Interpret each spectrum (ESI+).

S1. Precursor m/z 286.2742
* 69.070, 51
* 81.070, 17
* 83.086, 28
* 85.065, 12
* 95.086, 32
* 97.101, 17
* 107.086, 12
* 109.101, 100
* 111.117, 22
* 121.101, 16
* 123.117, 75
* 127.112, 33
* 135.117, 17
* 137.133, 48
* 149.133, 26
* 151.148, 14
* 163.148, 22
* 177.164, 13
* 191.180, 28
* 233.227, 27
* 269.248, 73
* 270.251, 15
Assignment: C17H36NO2+; most likely C17H32O2 as [M+NH4]+. No structure assigned. Estimated probability 0.96. RT 5.7 min.
Peaks: 269.248: C17H33O2+ loss of NH3 | 233.227: C17H29+ loss of 2 H2O + NH3 | 191.180: C14H23+ loss of C3H13NO2 | 151.148: C11H19+ | 149.133: C11H17+ | 137.133: C10H17+ | 135.117: C10H15+ | 127.112: C8H15O+ | 111.117: C8H15+ | 109.101: C8H13+ | 107.086: C8H11+ | 97.101: C7H13+ | 95.086: C7H11+ | 85.065: C5H9O+ | 83.086: C6H11+ | 81.070: C6H9+ | 69.070: C5H9+

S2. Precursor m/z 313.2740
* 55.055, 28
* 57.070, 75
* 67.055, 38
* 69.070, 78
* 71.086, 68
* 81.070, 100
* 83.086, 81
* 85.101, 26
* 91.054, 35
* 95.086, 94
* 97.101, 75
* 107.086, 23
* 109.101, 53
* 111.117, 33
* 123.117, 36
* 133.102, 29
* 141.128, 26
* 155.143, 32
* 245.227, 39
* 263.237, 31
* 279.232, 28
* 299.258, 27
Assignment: Composition C19H37O3+; not identified further. Likely class: Fatty Acyls. Estimated probability 1.00. RT 5.9 min.
Peaks: 299.258: C18H35O3+ loss of CH2 | 279.232: C18H31O2+ loss of CH6O | 263.237: C18H31O+ loss of CH6O2 | 245.227: C18H29+ loss of CH8O3 | 155.143: C10H19O+ | 141.128: C9H17O+ | 133.102: C10H13+ | 111.117: C8H15+ | 109.101: C8H13+ | 107.086: C8H11+ | 97.101: C7H13+ | 95.086: C7H11+ | 91.054: C7H7+ | 85.101: C6H13+ | 83.086: C6H11+ | 81.070: C6H9+ | 71.086: C5H11+ | 69.070: C5H9+ | 67.055: C5H7+ | 57.070: C4H9+ | 55.055: C4H7+

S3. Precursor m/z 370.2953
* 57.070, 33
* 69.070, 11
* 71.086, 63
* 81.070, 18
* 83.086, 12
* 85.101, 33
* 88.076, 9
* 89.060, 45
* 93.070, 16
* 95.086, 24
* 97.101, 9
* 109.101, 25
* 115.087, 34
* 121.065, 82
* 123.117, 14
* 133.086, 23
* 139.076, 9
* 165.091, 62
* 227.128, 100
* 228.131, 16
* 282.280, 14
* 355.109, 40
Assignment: Composition C21H40NO4+; not identified further. Likely class: Phenol ethers. Estimated probability 1.00. RT 5.9 min.
Peaks: 282.280: C18H36NO+ loss of C3H4O3 | 227.128: C12H19O4+ | 165.091: C10H13O2+ | 139.076: C8H11O2+ | 121.065: C8H9O+ | 109.101: C8H13+ | 97.101: C7H13+ | 95.086: C7H11+ | 93.070: C7H9+ | 85.101: C6H13+ | 83.086: C6H11+ | 81.070: C6H9+ | 71.086: C5H11+ | 69.070: C5H9+ | 57.070: C4H9+

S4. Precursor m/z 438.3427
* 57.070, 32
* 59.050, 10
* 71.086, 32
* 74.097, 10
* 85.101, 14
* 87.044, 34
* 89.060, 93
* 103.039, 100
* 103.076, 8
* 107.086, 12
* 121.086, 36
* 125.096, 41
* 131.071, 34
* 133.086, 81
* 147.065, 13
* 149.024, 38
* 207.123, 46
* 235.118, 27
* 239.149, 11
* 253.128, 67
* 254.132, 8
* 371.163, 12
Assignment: C22H48NO7+; most likely C22H44O7 as [M+NH4]+. No structure assigned. Estimated probability 0.96. RT 6.0 min.
Peaks: 253.128: C10H21O7+ | 239.149: C10H23O6+ | 235.118: C10H19O6+ | 207.123: C9H19O5+ | 147.065: C6H11O4+ | 133.086: C6H13O3+ | 131.071: C6H11O3+ | 125.096: C8H13O+ | 107.086: C8H11+ | 103.076: C5H11O2+ | 103.039: C4H7O3+ | 89.060: C4H9O2+ | 87.044: C4H7O2+ | 85.101: C6H13+ | 71.086: C5H11+ | 59.050: C3H7O+ | 57.070: C4H9+

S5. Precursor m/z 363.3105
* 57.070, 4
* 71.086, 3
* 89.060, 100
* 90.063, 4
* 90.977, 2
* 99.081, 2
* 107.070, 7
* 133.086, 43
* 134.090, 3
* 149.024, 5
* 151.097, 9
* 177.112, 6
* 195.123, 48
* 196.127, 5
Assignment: Composition C20H43O5+; not identified further. Likely class: Organooxygen compounds. Estimated probability 0.99. RT 6.0 min.
Peaks: 195.123: C8H19O5+ | 151.097: C6H15O4+ | 107.070: C4H11O3+ | 57.070: C4H9+

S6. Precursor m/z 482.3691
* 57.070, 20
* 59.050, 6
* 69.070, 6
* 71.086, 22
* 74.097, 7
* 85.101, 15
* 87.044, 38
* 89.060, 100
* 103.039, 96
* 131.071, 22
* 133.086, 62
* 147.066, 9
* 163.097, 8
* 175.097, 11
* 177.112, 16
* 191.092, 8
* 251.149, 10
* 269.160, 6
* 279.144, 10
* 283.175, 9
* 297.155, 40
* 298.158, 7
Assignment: C24H52NO8+; most likely C24H48O8 as [M+NH4]+. No structure assigned. Likely class: Carboxylic acids and derivatives. Estimated probability 0.97. RT 6.0 min.
Peaks: 297.155: C12H25O8+ | 283.175: C12H27O7+ | 269.160: C11H25O7+ | 251.149: C11H23O6+ | 191.092: C8H15O5+ | 177.112: C8H17O4+ | 175.097: C8H15O4+ | 163.097: C7H15O4+ | 147.066: C6H11O4+ | 133.086: C6H13O3+ | 131.071: C6H11O3+ | 103.039: C4H7O3+ | 89.060: C4H9O2+ | 87.044: C4H7O2+ | 85.101: C6H13+ | 71.086: C5H11+ | 69.070: C5H9+ | 59.050: C3H7O+ | 57.070: C4H9+

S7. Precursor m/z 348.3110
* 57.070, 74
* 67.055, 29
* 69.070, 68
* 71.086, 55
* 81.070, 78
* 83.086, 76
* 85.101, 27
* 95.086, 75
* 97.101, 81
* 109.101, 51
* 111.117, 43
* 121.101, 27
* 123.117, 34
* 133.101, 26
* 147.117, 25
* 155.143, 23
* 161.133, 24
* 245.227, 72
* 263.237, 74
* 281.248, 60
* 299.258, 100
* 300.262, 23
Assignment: C19H42NO4+; most likely C19H38O4 as [M+NH4]+. No structure assigned. Likely class: Fatty Acyls. Estimated probability 0.99. RT 5.9 min.
Structure candidates for C19H38O4 [M+NH4]+, most likely first: 0.23 9-hydroxy-10-methoxyoctadecanoic acid, CCCCCCCCC(OC)C(O)CCCCCCCC(=O)O | 0.08 methyl 9,18-dihydroxyoctadecanoate, COC(=O)CCCCCCCC(O)CCCCCCCCCO | 0.07 10-hydroxy-9-methoxyoctadecanoic acid, CCCCCCCCC(O)C(CCCCCCCC(=O)O)OC | 0.04 methyl 10,18-dihydroxyoctadecanoate, COC(=O)CCCCCCCCC(O)CCCCCCCCO | 0.58 other
Peaks: 299.258: C18H35O3+ loss of CH7NO | 281.248: C18H33O2+ loss of CH9NO2 | 263.237: C18H31O+ loss of CH11NO3 | 245.227: C18H29+ | 161.133: C12H17+ | 155.143: C10H19O+ | 147.117: C11H15+ | 133.101: C10H13+ | 111.117: C8H15+ | 109.101: C8H13+ | 97.101: C7H13+ | 95.086: C7H11+ | 85.101: C6H13+ | 83.086: C6H11+ | 81.070: C6H9+ | 71.086: C5H11+ | 69.070: C5H9+ | 67.055: C5H7+ | 57.070: C4H9+

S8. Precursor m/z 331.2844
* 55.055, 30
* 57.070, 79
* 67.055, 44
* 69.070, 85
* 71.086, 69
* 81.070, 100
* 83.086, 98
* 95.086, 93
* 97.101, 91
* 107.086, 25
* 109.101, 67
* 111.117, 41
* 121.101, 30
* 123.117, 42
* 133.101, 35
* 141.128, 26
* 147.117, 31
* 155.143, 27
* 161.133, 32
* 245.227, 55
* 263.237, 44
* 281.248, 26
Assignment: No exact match. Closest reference: Nephromopsic acid, CCCCCCCCCCCCCC1OC(=O)C(C)C1C(=O)O ([M+CH3OH+H]+ 359.2792), shifted by -27.9949 (-CO). (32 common, 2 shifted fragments) That gives C18H34O3 ([M+CH3OH+H]+). The scaffold is a hypothesis. RT 5.9 min.
Peaks: 281.248: C18H33O2+ loss of CH6O2 | 263.237: C18H31O+ loss of CH8O3 | 245.227: C18H29+ loss of CH10O4 | 161.133: C12H17+ | 147.117: C11H15+ | 133.101: C10H13+ | 111.117: C8H15+ | 109.101: C8H13+ | 107.086: C8H11+ | 97.101: C7H13+ | 95.086: C7H11+ | 83.086: C6H11+ | 81.070: C6H9+ | 71.086: C5H11+ | 69.070: C5H9+ | 67.055: C5H7+ | 57.070: C4H9+ | 55.055: C4H7+

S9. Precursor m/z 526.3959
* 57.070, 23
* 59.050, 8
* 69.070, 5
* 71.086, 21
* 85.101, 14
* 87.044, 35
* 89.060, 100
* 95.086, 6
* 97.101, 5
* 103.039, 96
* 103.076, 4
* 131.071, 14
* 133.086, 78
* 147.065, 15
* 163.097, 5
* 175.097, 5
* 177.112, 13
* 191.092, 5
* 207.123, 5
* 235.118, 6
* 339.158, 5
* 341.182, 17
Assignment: C26H56NO9+; most likely C26H52O9 as [M+NH4]+. No structure assigned. Likely class: Carboxylic acids and derivatives. Estimated probability 0.96. RT 6.0 min.
Structure candidates for C26H52O9 [M+NH4]+, most likely first: 0.12 CCCCCCCCCCCCOC(=O)COCCOCCOCCOCCOCCOCCO (in silico) | 0.88 other
Peaks: 341.182: C14H29O9+ | 235.118: C10H19O6+ | 207.123: C9H19O5+ | 191.092: C8H15O5+ | 177.112: C8H17O4+ | 175.097: C8H15O4+ | 163.097: C7H15O4+ | 147.065: C6H11O4+ | 133.086: C6H13O3+ | 131.071: C6H11O3+ | 103.076: C5H11O2+ | 103.039: C4H7O3+ | 97.101: C7H13+ | 95.086: C7H11+ | 89.060: C4H9O2+ | 87.044: C4H7O2+ | 85.101: C6H13+ | 71.086: C5H11+ | 69.070: C5H9+ | 59.050: C3H7O+ | 57.070: C4H9+

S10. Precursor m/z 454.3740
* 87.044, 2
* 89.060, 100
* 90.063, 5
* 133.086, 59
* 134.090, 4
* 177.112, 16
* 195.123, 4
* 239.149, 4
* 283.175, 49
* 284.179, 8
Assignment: C23H52NO7+; most likely C23H48O7 as [M+NH4]+. No structure assigned. Likely class: Organooxygen compounds. Estimated probability 0.98. RT 5.6 min.
Structure candidates for C23H48O7 [M+NH4]+, most likely first: 0.13 CCCCCCCCCCCOCCOCCOCCOCCOCCOCCO | 0.11 CCCCCCCCCC(C)OCCOCCOCCOCCOCCOCCO (in silico) | 0.03 CCCCCCC(CCCC)OCCOCCOCCOCCOCCOCCO | 0.03 CCCCCCCCC(CC)OCCOCCOCCOCCOCCOCCO (in silico) | 0.70 other
Peaks: 283.175: C12H27O7+ | 177.112: C8H17O4+ | 133.086: C6H13O3+ | 89.060: C4H9O2+

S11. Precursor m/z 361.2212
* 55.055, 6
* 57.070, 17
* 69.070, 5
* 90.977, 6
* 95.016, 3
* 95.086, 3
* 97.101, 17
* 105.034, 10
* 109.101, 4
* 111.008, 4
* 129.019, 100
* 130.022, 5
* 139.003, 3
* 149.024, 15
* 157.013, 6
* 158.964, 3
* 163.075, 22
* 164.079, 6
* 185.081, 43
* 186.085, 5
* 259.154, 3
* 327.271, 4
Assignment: [M+H]+ of C18H32O7: Tributyl citrate, CCCCOC(=O)CC(O)(CC(=O)OCCCC)C(=O)OCCCC, or an isomer much like it. Likely class: Carboxylic acids and derivatives. Estimated probability 0.96. RT 5.8 min.
Structure candidates for C18H32O7 [M+H]+, most likely first: 0.38 Tributyl citrate, CCCCOC(=O)CC(O)(CC(=O)OCCCC)C(=O)OCCCC | 0.10 dibutyl 2-(1-butylperoxyethenyl)-2-hydroxybutanedioate, C=C(OOCCCC)C(O)(CC(=O)OCCCC)C(=O)OCCCC | 0.07 tris(2-methylpropyl) 2-hydroxypropane-1,2,3-tricarboxylate, CC(C)COC(=O)CC(O)(CC(=O)OCC(C)C)C(=O)OCC(C)C | 0.45 other
Peaks: 185.081: C9H13O4+ | 163.075: C10H11O2+ | 157.013: C6H5O5+ | 149.024: C8H5O3+ | 129.019: C5H5O4+ | 105.034: C7H5O+ | 97.101: C7H13+ | 69.070: C5H9+ | 57.070: C4H9+ | 55.055: C4H7+

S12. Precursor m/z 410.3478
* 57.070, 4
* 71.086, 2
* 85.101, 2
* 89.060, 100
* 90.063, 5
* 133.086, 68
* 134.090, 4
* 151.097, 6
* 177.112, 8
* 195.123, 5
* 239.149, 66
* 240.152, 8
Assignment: C21H48NO6+; most likely C21H44O6 as [M+NH4]+. No structure assigned. Likely class: Organooxygen compounds. Estimated probability 0.98. RT 5.6 min.
Structure candidates for C21H44O6 [M+NH4]+, most likely first: 0.43 2-[2-[2-[2-(2-undecoxyethoxy)ethoxy]ethoxy]ethoxy]ethanol, CCCCCCCCCCCOCCOCCOCCOCCOCCO | 0.19 CCCCCCCCCC(C)OCCOCCOCCOCCOCCO | 0.06 CCCCCCCCC(CC)OCCOCCOCCOCCOCCO | 0.32 other
Peaks: 239.149: C10H23O6+ | 195.123: C8H19O5+ | 151.097: C6H15O4+

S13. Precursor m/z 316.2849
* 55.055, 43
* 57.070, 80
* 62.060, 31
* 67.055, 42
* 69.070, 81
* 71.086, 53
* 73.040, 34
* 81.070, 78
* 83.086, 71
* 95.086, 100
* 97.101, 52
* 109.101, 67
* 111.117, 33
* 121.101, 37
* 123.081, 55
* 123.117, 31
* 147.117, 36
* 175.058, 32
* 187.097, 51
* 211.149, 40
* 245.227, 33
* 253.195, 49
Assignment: Composition C18H38NO3+; not identified further. Estimated probability 1.00. RT 5.8 min.
Peaks: 245.227: C18H29+ loss of H9NO3 | 147.117: C11H15+ | 123.081: C8H11O+ | 111.117: C8H15+ | 109.101: C8H13+ | 97.101: C7H13+ | 95.086: C7H11+ | 83.086: C6H11+ | 81.070: C6H9+ | 71.086: C5H11+ | 69.070: C5H9+ | 67.055: C5H7+ | 57.070: C4H9+ | 55.055: C4H7+

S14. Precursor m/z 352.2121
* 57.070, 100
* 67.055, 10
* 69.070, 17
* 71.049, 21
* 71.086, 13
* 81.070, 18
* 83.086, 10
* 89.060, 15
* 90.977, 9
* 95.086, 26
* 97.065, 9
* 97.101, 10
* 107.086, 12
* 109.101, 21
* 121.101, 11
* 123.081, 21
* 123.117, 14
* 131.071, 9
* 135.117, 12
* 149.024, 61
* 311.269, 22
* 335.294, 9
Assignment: Composition C19H30NO5+; not identified further. Estimated probability 0.95. RT 5.7 min.
Peaks: 149.024: C8H5O3+ | 135.117: C10H15+ | 131.071: C6H11O3+ | 123.081: C8H11O+ | 109.101: C8H13+ | 107.086: C8H11+ | 97.101: C7H13+ | 97.065: C6H9O+ | 95.086: C7H11+ | 83.086: C6H11+ | 81.070: C6H9+ | 71.086: C5H11+ | 71.049: C4H7O+ | 69.070: C5H9+ | 67.055: C5H7+ | 57.070: C4H9+

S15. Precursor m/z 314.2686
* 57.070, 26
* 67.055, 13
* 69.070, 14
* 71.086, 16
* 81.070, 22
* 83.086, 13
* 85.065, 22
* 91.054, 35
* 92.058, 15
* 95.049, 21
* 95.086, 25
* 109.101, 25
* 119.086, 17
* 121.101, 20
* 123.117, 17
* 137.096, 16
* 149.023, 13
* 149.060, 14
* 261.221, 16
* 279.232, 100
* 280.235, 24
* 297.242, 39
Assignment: Composition C18H36NO3+; not identified further. Estimated probability 1.00. RT 5.8 min.
Peaks: 297.242: C18H33O3+ loss of NH3 | 279.232: C18H31O2+ loss of H2O + NH3 | 261.221: C18H29O+ loss of 2 H2O + NH3 | 137.096: C9H13O+ | 119.086: C9H11+ | 109.101: C8H13+ | 95.086: C7H11+ | 95.049: C6H7O+ | 91.054: C7H7+ | 85.065: C5H9O+ | 83.086: C6H11+ | 81.070: C6H9+ | 71.086: C5H11+ | 69.070: C5H9+ | 67.055: C5H7+ | 57.070: C4H9+

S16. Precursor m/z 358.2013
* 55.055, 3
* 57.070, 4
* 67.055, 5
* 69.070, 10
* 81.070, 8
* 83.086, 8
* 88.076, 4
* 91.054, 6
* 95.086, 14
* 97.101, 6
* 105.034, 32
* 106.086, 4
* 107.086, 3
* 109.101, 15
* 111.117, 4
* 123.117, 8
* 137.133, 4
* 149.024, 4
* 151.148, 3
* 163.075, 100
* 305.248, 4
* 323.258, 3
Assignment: Composition C21H28NO4+; not identified further. Estimated probability 0.98. RT 5.8 min.
Peaks: 163.075: C10H11O2+ | 149.024: C8H5O3+ | 137.133: C10H17+ | 109.101: C8H13+ | 105.034: C7H5O+ | 97.101: C7H13+ | 95.086: C7H11+ | 91.054: C7H7+ | 83.086: C6H11+ | 81.070: C6H9+ | 69.070: C5H9+ | 67.055: C5H7+ | 57.070: C4H9+

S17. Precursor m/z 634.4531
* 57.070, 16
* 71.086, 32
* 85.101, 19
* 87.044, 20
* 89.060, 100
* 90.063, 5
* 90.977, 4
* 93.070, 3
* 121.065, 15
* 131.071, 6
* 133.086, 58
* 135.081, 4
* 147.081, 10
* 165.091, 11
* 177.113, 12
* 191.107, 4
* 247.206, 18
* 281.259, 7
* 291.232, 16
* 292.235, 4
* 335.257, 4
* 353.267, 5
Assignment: Nonoxynol-9, C33H60O10, [M+NH4]+, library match (level 2). SMILES CCCCCCCCCc1ccc(OCCOCCOCCOCCOCCOCCOCCOCCOCCO)cc1. Compound class: Phenol ethers. RT 5.8 min.
Peaks: 335.257: C21H35O3+ | 291.232: C19H31O2+ | 247.206: C17H27O+ | 191.107: C12H15O2+ | 177.113: C8H17O4+ | 165.091: C10H13O2+ | 147.081: C10H11O+ | 135.081: C9H11O+ | 133.086: C6H13O3+ | 131.071: C6H11O3+ | 121.065: C8H9O+ | 93.070: C7H9+ | 89.060: C4H9O2+ | 87.044: C4H7O2+ | 85.101: C6H13+ | 71.086: C5H11+ | 57.070: C4H9+

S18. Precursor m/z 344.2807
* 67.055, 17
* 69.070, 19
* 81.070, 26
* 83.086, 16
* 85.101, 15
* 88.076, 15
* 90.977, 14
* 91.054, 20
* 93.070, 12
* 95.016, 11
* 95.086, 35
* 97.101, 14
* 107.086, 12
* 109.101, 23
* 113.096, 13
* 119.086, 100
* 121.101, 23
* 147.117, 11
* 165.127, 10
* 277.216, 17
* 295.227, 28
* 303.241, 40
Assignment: Composition C19H38NO4+; not identified further. Estimated probability 1.00. RT 5.9 min.
Peaks: 295.227: C18H31O3+ loss of CH7NO | 277.216: C18H29O2+ loss of CH9NO2 | 165.127: C11H17O+ | 147.117: C11H15+ | 119.086: C9H11+ | 113.096: C7H13O+ | 109.101: C8H13+ | 107.086: C8H11+ | 97.101: C7H13+ | 95.086: C7H11+ | 93.070: C7H9+ | 91.054: C7H7+ | 85.101: C6H13+ | 83.086: C6H11+ | 81.070: C6H9+ | 69.070: C5H9+ | 67.055: C5H7+

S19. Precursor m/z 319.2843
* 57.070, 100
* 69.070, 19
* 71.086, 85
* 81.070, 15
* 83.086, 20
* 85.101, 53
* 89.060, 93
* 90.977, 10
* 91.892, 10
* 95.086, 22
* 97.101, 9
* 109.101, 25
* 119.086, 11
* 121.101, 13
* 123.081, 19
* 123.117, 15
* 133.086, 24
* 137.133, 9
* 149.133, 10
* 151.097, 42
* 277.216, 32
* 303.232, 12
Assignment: C18H39O4+; most likely C18H38O4 as [M+H]+. No structure assigned. Estimated probability 0.98. RT 5.8 min.
Peaks: 151.097: C6H15O4+ | 149.133: C11H17+ | 137.133: C10H17+ | 123.081: C8H11O+ | 119.086: C9H11+ | 109.101: C8H13+ | 97.101: C7H13+ | 95.086: C7H11+ | 85.101: C6H13+ | 83.086: C6H11+ | 81.070: C6H9+ | 71.086: C5H11+ | 69.070: C5H9+ | 57.070: C4H9+

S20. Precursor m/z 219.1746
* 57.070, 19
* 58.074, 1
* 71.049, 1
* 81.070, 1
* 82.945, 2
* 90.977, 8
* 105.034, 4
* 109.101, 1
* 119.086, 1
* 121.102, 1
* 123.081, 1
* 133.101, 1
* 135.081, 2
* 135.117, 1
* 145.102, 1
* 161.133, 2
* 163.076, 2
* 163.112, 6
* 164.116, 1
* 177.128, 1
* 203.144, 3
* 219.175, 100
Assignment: C15H23O+; most likely C15H22O as [M+H]+. No structure assigned. Estimated probability 0.92. RT 5.6 min.
Structure candidates, most likely first: 0.20 3,5-Di-tert-butylbenzaldehyde, CC(C)(C)c1cc(C=O)cc(C(C)(C)C)c1 as [M+H]+ | 0.05 3,5-Di-tert-butyl-4-hydroxybenzyl alcohol, CC(C)(C)c1cc(CO)cc(C(C)(C)C)c1O as [M+H-H2O]+ | 0.75 other
Peaks: 219.175: C15H23O+ precursor | 203.144: C14H19O+ loss of CH4 | 177.128: C12H17O+ loss of C3H6 | 163.112: C11H15O+ loss of C4H8 | 161.133: C12H17+ loss of C3H6O | 145.102: C11H13+ loss of C4H10O | 135.117: C10H15+ loss of C5H8O | 135.081: C9H11O+ loss of C6H12 | 133.101: C10H13+ loss of C5H10O | 123.081: C8H11O+ loss of C7H12 | 119.086: C9H11+ | 109.101: C8H13+ | 105.034: C7H5O+ | 81.070: C6H9+ | 71.049: C4H7O+ | 57.070: C4H9+

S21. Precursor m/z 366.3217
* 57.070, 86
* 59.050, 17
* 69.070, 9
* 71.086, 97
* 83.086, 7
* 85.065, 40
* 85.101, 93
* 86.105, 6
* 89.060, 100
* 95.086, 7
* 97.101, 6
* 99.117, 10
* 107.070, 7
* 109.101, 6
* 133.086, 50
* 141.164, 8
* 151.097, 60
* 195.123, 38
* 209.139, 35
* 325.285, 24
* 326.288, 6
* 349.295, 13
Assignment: C19H44NO5+; most likely C19H40O5 as [M+NH4]+. No structure assigned. Likely class: Organooxygen compounds. Estimated probability 0.95. RT 5.7 min.
Peaks: 349.295: C19H41O5+ loss of NH3 | 209.139: C9H21O5+ | 195.123: C8H19O5+ | 151.097: C6H15O4+ | 141.164: C10H21+ | 109.101: C8H13+ | 107.070: C4H11O3+ | 99.117: C7H15+ | 97.101: C7H13+ | 95.086: C7H11+ | 85.101: C6H13+ | 85.065: C5H9O+ | 83.086: C6H11+ | 71.086: C5H11+ | 69.070: C5H9+ | 59.050: C3H7O+ | 57.070: C4H9+

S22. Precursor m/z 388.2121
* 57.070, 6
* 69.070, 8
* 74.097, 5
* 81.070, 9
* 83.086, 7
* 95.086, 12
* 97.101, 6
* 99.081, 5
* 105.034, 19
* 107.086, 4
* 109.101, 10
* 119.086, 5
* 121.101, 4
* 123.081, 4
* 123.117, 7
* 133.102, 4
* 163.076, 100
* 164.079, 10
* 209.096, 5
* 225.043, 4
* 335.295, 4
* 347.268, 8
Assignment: Composition C22H30NO5+; not identified further. Estimated probability 0.98. RT 5.6 min.
Peaks: 209.096: C15H13O+ | 163.076: C10H11O2+ | 123.081: C8H11O+ | 119.086: C9H11+ | 109.101: C8H13+ | 107.086: C8H11+ | 105.034: C7H5O+ | 99.081: C6H11O+ | 97.101: C7H13+ | 95.086: C7H11+ | 83.086: C6H11+ | 81.070: C6H9+ | 69.070: C5H9+ | 57.070: C4H9+

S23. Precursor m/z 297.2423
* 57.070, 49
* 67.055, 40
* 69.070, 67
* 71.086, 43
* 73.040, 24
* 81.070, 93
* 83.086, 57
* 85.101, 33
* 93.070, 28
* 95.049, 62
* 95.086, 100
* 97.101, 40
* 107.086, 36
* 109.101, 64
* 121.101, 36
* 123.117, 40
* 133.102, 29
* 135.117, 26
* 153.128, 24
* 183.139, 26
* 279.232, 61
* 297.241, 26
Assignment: Composition C18H33O3+; not identified further. Estimated probability 1.00. RT 5.9 min.
Peaks: 297.241: C18H33O3+ precursor | 279.232: C18H31O2+ loss of H2O | 183.139: C11H19O2+ | 153.128: C10H17O+ | 135.117: C10H15+ | 133.102: C10H13+ | 109.101: C8H13+ | 107.086: C8H11+ | 97.101: C7H13+ | 95.086: C7H11+ | 95.049: C6H7O+ | 93.070: C7H9+ | 85.101: C6H13+ | 83.086: C6H11+ | 81.070: C6H9+ | 71.086: C5H11+ | 69.070: C5H9+ | 67.055: C5H7+ | 57.070: C4H9+

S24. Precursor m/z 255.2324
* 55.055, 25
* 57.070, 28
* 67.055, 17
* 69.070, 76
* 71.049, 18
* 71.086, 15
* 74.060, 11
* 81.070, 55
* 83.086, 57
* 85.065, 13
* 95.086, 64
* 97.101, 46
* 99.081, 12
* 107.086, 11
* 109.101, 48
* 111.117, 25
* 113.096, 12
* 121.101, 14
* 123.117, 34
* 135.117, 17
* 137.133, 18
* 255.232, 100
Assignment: Composition C16H31O2+; not identified further. Estimated probability 1.00. RT 5.7 min.
Peaks: 255.232: C16H31O2+ precursor | 137.133: C10H17+ | 135.117: C10H15+ | 113.096: C7H13O+ | 111.117: C8H15+ | 109.101: C8H13+ | 107.086: C8H11+ | 99.081: C6H11O+ | 97.101: C7H13+ | 95.086: C7H11+ | 85.065: C5H9O+ | 83.086: C6H11+ | 81.070: C6H9+ | 71.086: C5H11+ | 71.049: C4H7O+ | 69.070: C5H9+ | 67.055: C5H7+ | 57.070: C4H9+ | 55.055: C4H7+

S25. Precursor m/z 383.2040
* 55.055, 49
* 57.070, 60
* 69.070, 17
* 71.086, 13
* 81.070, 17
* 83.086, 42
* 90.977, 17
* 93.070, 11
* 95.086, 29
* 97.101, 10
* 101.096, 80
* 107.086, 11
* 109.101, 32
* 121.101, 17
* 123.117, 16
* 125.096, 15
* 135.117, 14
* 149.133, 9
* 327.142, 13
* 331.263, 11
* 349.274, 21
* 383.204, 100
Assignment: [M+Na]+ of C18H32O7: Tributyl citrate, CCCCOC(=O)CC(O)(CC(=O)OCCCC)C(=O)OCCCC, or an isomer much like it. Likely class: Carboxylic acids and derivatives. Another ion of the same compound would help confirm this. Estimated probability 0.92. RT 5.8 min.
Peaks: 383.204: C18H32NaO7+ precursor | 327.142: C14H24NaO7+ loss of C4H8 | 149.133: C11H17+ | 135.117: C10H15+ | 125.096: C8H13O+ | 109.101: C8H13+ | 107.086: C8H11+ | 101.096: C6H13O+ | 97.101: C7H13+ | 95.086: C7H11+ | 93.070: C7H9+ | 83.086: C6H11+ | 81.070: C6H9+ | 71.086: C5H11+ | 69.070: C5H9+ | 57.070: C4H9+ | 55.055: C4H7+

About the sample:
Instrument: Q Exactive
Sample metadata: run type: blank
Study: U19 T1000 Serum Untargeted Metabolomics
Keywords: metabolomics, serum, untargeted metabolomics
MassIVE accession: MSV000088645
